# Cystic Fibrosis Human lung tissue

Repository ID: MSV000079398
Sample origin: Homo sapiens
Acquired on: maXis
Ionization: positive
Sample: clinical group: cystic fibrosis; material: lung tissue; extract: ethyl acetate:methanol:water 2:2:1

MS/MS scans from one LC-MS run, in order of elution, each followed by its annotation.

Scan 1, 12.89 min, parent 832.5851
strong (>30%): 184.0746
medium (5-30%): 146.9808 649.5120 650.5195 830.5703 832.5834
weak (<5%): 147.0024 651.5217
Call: Composition C46H84NNaO8P+; not identified further. Class: Glycerophospholipids. This ion alone may not settle the call. (p = 0.92)

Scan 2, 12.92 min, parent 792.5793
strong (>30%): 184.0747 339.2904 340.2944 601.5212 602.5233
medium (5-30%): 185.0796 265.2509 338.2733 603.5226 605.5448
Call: Composition C42H83NO10P+; not identified further. Class: Glycerophospholipids. (p = 0.92)

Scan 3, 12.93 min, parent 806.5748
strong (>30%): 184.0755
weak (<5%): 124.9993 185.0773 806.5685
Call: phosphatidylcholine; PC 38:6; C46H80NO8P; [M+H]+. Only the total of carbons and double bonds is known.

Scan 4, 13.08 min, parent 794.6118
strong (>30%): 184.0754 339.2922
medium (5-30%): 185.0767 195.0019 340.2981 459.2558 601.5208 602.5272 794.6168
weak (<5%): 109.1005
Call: Level 3: PC O-38:5 | C46H84NO7P | [M+H]+.

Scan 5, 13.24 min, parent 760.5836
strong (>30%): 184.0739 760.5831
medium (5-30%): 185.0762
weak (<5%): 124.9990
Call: Ion C42H83NO8P+, likely [M+H]+ of C42H82NO8P; structure open. Class: Glycerophospholipids. (p = 0.96)

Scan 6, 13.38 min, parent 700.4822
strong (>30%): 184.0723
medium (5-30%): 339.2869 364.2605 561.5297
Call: Ion C38H71NO8P+, likely [M+H]+ of C38H70NO8P; structure open. Class: Glycerophospholipids. (p = 0.97)

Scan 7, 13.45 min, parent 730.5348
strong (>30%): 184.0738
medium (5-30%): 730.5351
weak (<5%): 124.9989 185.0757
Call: Composition C40H77NO8P+; not identified further. Class: Glycerophospholipids. (p = 1.00)

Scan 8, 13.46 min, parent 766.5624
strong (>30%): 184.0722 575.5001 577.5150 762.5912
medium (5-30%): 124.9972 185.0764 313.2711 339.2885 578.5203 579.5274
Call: Level 3: PG 34:1 | C40H77O10P | [M+NH4]+. Only the total of carbons and double bonds is known.
